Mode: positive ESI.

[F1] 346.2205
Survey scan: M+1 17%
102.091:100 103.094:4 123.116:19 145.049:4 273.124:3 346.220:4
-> C17H32NO6+; most likely C17H31NO6 as [M+H]+. No structure assigned. Retention time: 4.5 min. Energy setting: 25.
Annotated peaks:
- 346.220: C17H32NO6+ precursor
- 145.049: C6H9O4+
- 123.116: C9H15+
- 102.091: C5H12NO+
Chance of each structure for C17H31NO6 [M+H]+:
- CC1(C)CC(OC(=O)CCC(=O)OCCO)CC(C)(C)N1CCO (in silico): 0.16
- CC1(C)CC(OCCOC(=O)CCC(=O)O)CC(C)(C)N1CCO (in silico): 0.05
- not listed: 0.79

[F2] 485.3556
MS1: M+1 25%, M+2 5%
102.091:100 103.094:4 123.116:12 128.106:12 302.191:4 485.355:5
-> C26H49N2O6+; most likely C26H48N2O6 as [M+H]+. No structure assigned. Class: Piperidines. Retention time: 5.5 min. Energy setting: 36.
Annotated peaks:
- 485.355: C26H49N2O6+ precursor
- 128.106: C7H14NO+
- 123.116: C9H15+
- 102.091: C5H12NO+
Chance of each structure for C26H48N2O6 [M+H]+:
- CC1(C)CC(OC(=O)CCC(=O)OC2CC(C)(C)N(CCO)C(C)(C)C2)CC(C)(C)N1CCO: 0.59
- CCON1C(C)(C)CC(OC(=O)CCC(=O)OC2CC(C)(C)N(OCC)C(C)(C)C2)CC1(C)C: 0.04
- not listed: 0.37

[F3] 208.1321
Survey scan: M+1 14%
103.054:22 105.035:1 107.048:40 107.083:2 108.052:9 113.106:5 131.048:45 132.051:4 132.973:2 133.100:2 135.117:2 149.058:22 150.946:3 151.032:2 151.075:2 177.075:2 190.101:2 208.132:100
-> Composition C12H18NO2+; not identified further. Retention time: 4.4 min. Energy setting: 14.
Annotated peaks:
- 208.132: C12H18NO2+ precursor
- 149.058: C9H9O2+ (loss of C3H9N)
- 135.117: C10H15+ (loss of C2H3NO2)
- 131.048: C9H7O+ (loss of C3H11NO)
- 107.048: C7H7O+ (loss of C5H11NO)
- 103.054: C8H7+ (loss of C4H11NO2)

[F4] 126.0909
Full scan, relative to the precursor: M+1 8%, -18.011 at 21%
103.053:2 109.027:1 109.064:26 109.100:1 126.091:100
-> Composition C7H12NO+; not identified further. Retention time: 4.6 min. Energy setting: 8.
Annotated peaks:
- 126.091: C7H12NO+ precursor
- 109.064: C7H9O+ (loss of NH3)

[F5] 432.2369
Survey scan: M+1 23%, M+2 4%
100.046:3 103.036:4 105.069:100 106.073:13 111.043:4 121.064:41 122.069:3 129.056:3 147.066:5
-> C24H34NO6+; most likely C24H30O6 as [M+NH4]+. No structure assigned. Retention time: 5.2 min. Energy setting: 32.
Annotated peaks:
- 121.064: C8H9O+
- 111.043: C6H7O2+
- 105.069: C8H9+

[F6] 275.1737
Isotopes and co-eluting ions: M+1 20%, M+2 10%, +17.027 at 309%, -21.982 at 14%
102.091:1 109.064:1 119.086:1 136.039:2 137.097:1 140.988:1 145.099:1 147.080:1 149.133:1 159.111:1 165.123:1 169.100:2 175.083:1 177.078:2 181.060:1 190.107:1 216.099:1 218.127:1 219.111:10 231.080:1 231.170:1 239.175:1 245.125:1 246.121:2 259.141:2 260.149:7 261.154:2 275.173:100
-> Composition C16H23N2O2+; not identified further. Another ion of the same compound would help confirm this. Retention time: 5.9 min. Energy setting: 20.
Annotated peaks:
- 275.173: C16H23N2O2+ precursor
- 260.149: C15H20N2O2+•
- 259.141: C15H19N2O2+ (loss of CH4)
- 219.111: C12H15N2O2+ (loss of C4H8)
- 169.100: C13H13+ (loss of C3H10N2O2)
- 159.111: C7H15N2O2+ (loss of C9H8)
- 147.080: C10H11O+ (loss of C6H12N2O)
- 145.099: C11H13+ (loss of C5H10N2O2)
- 109.064: C7H9O+ (loss of C9H14N2O)
- 102.091: C5H12NO+ (loss of C11H11NO)

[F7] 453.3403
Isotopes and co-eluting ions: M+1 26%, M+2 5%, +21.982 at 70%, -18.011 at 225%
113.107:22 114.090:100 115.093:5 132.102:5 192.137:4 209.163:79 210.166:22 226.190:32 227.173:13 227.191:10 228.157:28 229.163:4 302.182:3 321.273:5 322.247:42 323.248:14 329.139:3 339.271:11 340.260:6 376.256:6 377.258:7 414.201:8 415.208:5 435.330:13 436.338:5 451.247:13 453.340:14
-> Composition C24H45N4O4+; not identified further. Retention time: 6.1 min. Energy setting: 33.8.
Annotated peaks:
- 453.340: C24H45N4O4+ precursor
- 435.330: C24H43N4O3+ (loss of H2O)
- 376.256: C21H34N3O3+ (loss of C3H11NO)
- 340.260: C23H34NO+ (loss of CH11N3O3)
- 322.247: C18H32N3O2+ (loss of C6H13NO2)
- 321.273: C16H37N2O4+ (loss of C8H8N2)
- 228.157: C12H22NO3+
- 227.173: C12H23N2O2+
- 226.190: C12H24N3O+
- 209.163: C12H21N2O+
- 114.090: C6H12NO+
- 113.107: C6H13N2+

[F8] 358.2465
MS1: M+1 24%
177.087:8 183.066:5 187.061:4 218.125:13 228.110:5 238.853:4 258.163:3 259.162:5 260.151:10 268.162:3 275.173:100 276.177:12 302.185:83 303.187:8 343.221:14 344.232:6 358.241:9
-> C21H32N3O2+; most likely C21H31N3O2 as [M+H]+. No structure assigned. Retention time: 5.9 min. Energy setting: 26.2.
Annotated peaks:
- 302.185: C17H24N3O2+ (loss of C4H8)
- 275.173: C16H23N2O2+ (loss of C5H9N)

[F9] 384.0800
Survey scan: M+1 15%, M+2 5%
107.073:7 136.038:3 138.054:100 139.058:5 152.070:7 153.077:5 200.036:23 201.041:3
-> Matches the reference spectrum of Pantoprazole. Formula C16H15F2N3O4S, ion [M+H]+, structure COc1ccnc(CS(=O)c2nc3ccc(OC(F)F)cc3[nH]2)c1OC. Retention time: 5.1 min. Energy setting: 28.
Annotated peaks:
- 200.036: C8H10NO3S+ (loss of C8H6F2N2O)
- 136.038: C7H6NO2+

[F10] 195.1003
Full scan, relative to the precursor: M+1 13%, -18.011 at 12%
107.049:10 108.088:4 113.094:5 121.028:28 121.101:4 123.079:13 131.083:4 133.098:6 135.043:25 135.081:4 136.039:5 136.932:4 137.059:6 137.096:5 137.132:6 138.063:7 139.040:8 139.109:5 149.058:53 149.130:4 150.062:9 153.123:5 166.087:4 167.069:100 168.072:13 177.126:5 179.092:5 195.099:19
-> C11H15O3+; most likely C11H14O3 as [M+H]+. No structure assigned. Retention time: 5.4 min. Energy setting: 13.
Annotated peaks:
- 195.099: C11H15O3+ precursor
- 167.069: C9H11O3+ (loss of C2H4)
- 149.058: C9H9O2+ (loss of C2H6O)
- 137.096: C9H13O+ (loss of C2H2O2)
- 137.059: C8H9O2+ (loss of C3H6O)
- 135.043: C8H7O2+ (loss of C3H8O)
- 123.079: C8H11O+ (loss of C3H4O2)
- 121.028: C7H5O2+ (loss of C4H10O)
- 107.049: C7H7O+ (loss of C4H8O2)
Chance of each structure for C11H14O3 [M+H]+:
- Ethyl 4-ethoxybenzoate, CCOC(=O)c1ccc(OCC)cc1: 0.31
- not listed: 0.69

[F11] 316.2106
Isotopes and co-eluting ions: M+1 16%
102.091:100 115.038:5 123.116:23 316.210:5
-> C16H30NO5+; most likely C16H29NO5 as [M+H]+. No structure assigned. Class: Fatty Acyls. Retention time: 5.0 min. Energy setting: 23.
Annotated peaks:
- 316.210: C16H30NO5+ precursor
- 123.116: C9H15+ (loss of C7H15NO5)
- 115.038: C5H7O3+
- 102.091: C5H12NO+
Chance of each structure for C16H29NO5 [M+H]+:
- COC(=O)CCC(=O)OCCN1C(C)(C)CC(O)CC1(C)C: 0.08
- CC1(C)CC(OC(=O)CCCC(=O)O)CC(C)(C)N1CCO (in silico): 0.03
- COC(=O)CCC(=O)OC1CC(C)(C)N(CCO)C(C)(C)C1 (in silico): 0.03
- not listed: 0.86

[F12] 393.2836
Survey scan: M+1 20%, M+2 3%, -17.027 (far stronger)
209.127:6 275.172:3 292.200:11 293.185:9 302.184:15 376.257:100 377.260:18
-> C21H37N4O3+; most likely C21H33N3O3 as [M+NH4]+. No structure assigned. Class: Benzene and substituted derivatives. Retention time: 5.8 min. Energy setting: 29.
Annotated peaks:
- 376.257: C21H34N3O3+ (loss of NH3)
- 292.200: C16H26N3O2+ (loss of C5H11NO)
- 209.127: C11H17N2O2+ (loss of C10H20N2O)
Chance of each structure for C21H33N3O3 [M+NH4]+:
- CC(C)(C)C(=O)Nc1cc(NC(=O)C(C)(C)C)cc(NC(=O)C(C)(C)C)c1: 0.55
- N-[3,5-bis(2-methylbutanoylamino)phenyl]-2-methylbutanamide, CCC(C)C(=O)Nc1cc(NC(=O)C(C)CC)cc(NC(=O)C(C)CC)c1: 0.05
- not listed: 0.40

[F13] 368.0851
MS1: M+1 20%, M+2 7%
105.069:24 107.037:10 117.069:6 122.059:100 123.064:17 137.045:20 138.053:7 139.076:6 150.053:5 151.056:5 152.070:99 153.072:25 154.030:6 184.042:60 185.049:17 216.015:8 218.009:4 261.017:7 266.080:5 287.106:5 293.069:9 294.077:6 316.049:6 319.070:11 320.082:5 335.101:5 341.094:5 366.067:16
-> Pantoprazole sulfide, COc1ccnc(CSc2nc3ccc(OC(F)F)cc3[nH]2)c1OC or a close isomer (C16H15F2N3O3S, [M+H]+). Class: Benzimidazoles. Retention time: 5.6 min. Energy setting: 27.
Annotated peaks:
- 320.082: C15H12F2N3O3+ (loss of CH4S)
- 185.049: C11H6FN2+ (loss of C5H10FNO3S)
- 184.042: C5H11FNO3S+ (loss of C11H5FN2)
- 150.053: C8H8NO2+
- 138.053: C7H8NO2+
- 137.045: C7H7NO2+•
- 105.069: C8H9+
Chance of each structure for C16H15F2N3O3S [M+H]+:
- Pantoprazole sulfide, COc1ccnc(CSc2nc3ccc(OC(F)F)cc3[nH]2)c1OC: 0.41
- not listed: 0.59

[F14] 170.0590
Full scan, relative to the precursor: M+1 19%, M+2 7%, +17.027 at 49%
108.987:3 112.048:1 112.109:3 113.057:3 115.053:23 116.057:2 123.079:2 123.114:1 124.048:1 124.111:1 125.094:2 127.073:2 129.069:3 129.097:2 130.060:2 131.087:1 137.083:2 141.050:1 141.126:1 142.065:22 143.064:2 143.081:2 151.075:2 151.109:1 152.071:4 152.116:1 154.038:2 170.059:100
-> Composition C11H8NO+; not identified further. Possibly formed in the source. Retention time: 4.4 min. Energy setting: 11.
Annotated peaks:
- 170.059: C11H8NO+ precursor
- 142.065: C10H8N+ (loss of CO)
- 115.053: C9H7+ (loss of C2HNO)

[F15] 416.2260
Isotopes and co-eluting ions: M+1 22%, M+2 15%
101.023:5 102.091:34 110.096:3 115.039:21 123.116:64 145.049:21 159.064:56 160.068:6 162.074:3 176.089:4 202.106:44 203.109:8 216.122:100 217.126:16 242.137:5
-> C20H34NO8+; most likely C20H33NO8 as [M+H]+. No structure assigned. Retention time: 5.2 min. Energy setting: 31.
Annotated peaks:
- 242.137: C12H20NO4+ (loss of C8H14O4)
- 216.122: C10H18NO4+
- 202.106: C9H16NO4+
- 159.064: C7H11O4+
- 145.049: C6H9O4+
- 123.116: C9H15+
- 102.091: C5H12NO+
- 101.023: C4H5O3+
Chance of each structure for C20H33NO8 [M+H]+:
- COC(=O)CCC(=O)OCCN1C(C)(C)CC(OC(=O)CCC(=O)O)CC1(C)C (in silico): 0.17
- not listed: 0.83

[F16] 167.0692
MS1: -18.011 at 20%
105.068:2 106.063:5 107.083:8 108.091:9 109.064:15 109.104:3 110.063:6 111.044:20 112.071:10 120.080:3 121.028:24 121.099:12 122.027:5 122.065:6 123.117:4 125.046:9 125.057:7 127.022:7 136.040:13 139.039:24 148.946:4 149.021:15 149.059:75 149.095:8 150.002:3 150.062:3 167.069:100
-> Composition C9H11O3+; not identified further. Possibly formed in the source. Retention time: 5.3 min. Energy setting: 10.9.
Annotated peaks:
- 167.069: C9H11O3+ precursor
- 149.059: C9H9O2+ (loss of H2O)
- 121.028: C7H5O2+ (loss of C2H6O)
- 111.044: C6H7O2+ (loss of C3H4O)
- 109.064: C7H9O+ (loss of C2H2O2)

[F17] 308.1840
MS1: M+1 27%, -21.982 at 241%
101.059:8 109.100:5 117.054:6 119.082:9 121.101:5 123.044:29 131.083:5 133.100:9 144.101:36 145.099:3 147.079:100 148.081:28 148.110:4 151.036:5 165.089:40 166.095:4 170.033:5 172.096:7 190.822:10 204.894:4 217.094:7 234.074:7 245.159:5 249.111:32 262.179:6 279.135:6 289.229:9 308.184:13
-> Composition C17H26NO4+; not identified further. Retention time: 5.5 min. Energy setting: 22.
Annotated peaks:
- 308.184: C17H26NO4+ precursor
- 249.111: C14H17O4+ (loss of C3H9N)
- 172.096: C8H14NO3+ (loss of C9H12O)
- 165.089: C10H13O2+ (loss of C7H13NO2)
- 147.079: C10H11O+ (loss of C7H15NO3)
- 144.101: C7H14NO2+ (loss of C10H12O2)
- 133.100: C10H13+ (loss of C7H13NO4)
- 121.101: C9H13+ (loss of C8H13NO4)
- 117.054: C5H9O3+ (loss of C12H17NO)
- 109.100: C8H13+ (loss of C9H13NO4)
- 101.059: C5H9O2+
Chance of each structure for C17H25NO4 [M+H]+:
- CC(C)c1ccc(C(=O)OC(CC(=O)[O-])C[N+](C)(C)C)cc1 (in silico): 0.07
- CCCc1ccc(C(=O)OC(CC(=O)[O-])C[N+](C)(C)C)cc1 (in silico): 0.03
- not listed: 0.90

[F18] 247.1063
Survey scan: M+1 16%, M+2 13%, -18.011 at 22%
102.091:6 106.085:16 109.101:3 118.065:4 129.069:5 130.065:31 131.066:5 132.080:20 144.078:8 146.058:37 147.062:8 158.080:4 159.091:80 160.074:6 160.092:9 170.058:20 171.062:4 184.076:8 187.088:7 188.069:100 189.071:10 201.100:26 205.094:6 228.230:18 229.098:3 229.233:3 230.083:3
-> Composition C13H15N2O3+; not identified further. Retention time: 5.5 min. Energy setting: 17.3.
Annotated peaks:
- 201.100: C12H13N2O+ (loss of CH2O2)
- 188.069: C11H10NO2+ (loss of C2H5NO)
- 170.058: C11H8NO+ (loss of C2H7NO2)
- 160.074: C10H10NO+ (loss of C3H5NO2)
- 159.091: C10H11N2+ (loss of C3H4O3)
- 146.058: C9H8NO+ (loss of C4H7NO2)
- 132.080: C9H10N+ (loss of C4H5NO3)
- 130.065: C9H8N+ (loss of C4H7NO3)
- 129.069: C10H9+ (loss of C3H6N2O3)

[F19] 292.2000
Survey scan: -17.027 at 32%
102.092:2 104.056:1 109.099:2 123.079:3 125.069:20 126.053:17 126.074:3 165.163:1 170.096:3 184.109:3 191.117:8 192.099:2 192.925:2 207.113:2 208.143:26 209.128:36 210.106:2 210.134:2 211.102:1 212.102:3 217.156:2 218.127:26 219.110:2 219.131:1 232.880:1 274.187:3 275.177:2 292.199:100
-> Composition C16H26N3O2+; not identified further. Possibly formed in the source. Retention time: 5.9 min. Energy setting: 21.
Annotated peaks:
- 292.199: C16H26N3O2+ precursor
- 218.127: C12H16N3O+ (loss of C4H10O)
- 217.156: C15H21O+ (loss of CH5N3O)
- 209.128: C11H17N2O2+ (loss of C5H9N)
- 208.143: C11H18N3O+ (loss of C5H8O)
- 191.117: C11H15N2O+ (loss of C5H11NO)
- 126.053: C6H8NO2+ (loss of C10H18N2)
- 125.069: C6H9N2O+ (loss of C10H17NO)
- 123.079: C8H11O+ (loss of C8H15N3O)

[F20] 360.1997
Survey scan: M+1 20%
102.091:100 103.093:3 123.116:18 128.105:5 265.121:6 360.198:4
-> C17H30NO7+; most likely C17H29NO7 as [M+H]+. No structure assigned. Retention time: 4.2 min. Energy setting: 26.
Annotated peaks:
- 360.198: C17H30NO7+ precursor
- 128.105: C7H14NO+
- 123.116: C9H15+
- 102.091: C5H12NO+
Chance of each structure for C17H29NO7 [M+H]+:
- CC1(C)CC(OC(=O)CC(CC(=O)O)C(=O)O)CC(C)(C)N1CCO (in silico): 0.13
- not listed: 0.87

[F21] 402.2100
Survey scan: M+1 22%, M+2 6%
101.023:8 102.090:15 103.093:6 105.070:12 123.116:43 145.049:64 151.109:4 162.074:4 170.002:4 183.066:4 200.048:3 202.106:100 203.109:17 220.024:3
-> C19H32NO8+; most likely C19H31NO8 as [M+H]+. No structure assigned. Class: Carboxylic acids and derivatives. Retention time: 4.2 min. Energy setting: 30.
Annotated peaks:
- 202.106: C9H16NO4+
- 145.049: C6H9O4+
- 123.116: C9H15+
- 102.090: C5H12NO+
- 101.023: C4H5O3+
Chance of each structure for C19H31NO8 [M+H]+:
- CC1(C)CC(OC(=O)CCC(=O)O)CC(C)(C)N1CCOC(=O)CCC(=O)O (in silico): 0.22
- not listed: 0.78

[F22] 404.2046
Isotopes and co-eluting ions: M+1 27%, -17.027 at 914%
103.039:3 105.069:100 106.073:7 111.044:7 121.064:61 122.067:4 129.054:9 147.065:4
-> C22H30NO6+; most likely C22H26O6 as [M+NH4]+. No structure assigned. Retention time: 5.3 min. Energy setting: 30.
Annotated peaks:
- 147.065: C6H11O4+
- 129.054: C6H9O3+
- 121.064: C8H9O+
- 111.044: C6H7O2+
- 105.069: C8H9+
Chance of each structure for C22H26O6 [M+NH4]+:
- Cc1ccc(C2OC3COC(c4ccc(C)cc4)OC3C(C(O)CO)O2)cc1: 0.47
- Cc1ccc(C2OCC(C(O)C(O)C3COC(c4ccc(C)cc4)O3)O2)cc1: 0.09
- Cc1ccccc1C1OC2COC(c3ccccc3C)OC2C(C(O)CO)O1: 0.04
- Cc1ccc(C2OCC(C3OC(c4ccc(C)cc4)OC3C(O)CO)O2)cc1: 0.03
- not listed: 0.37

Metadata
Organism or sample type: Homo sapiens
Acquired on: Agilent 6550 QTOF
This injection: method: RPLC positive mode; material: follicular fluid; fertility status: Control; sample source: Follicular fluid
Study: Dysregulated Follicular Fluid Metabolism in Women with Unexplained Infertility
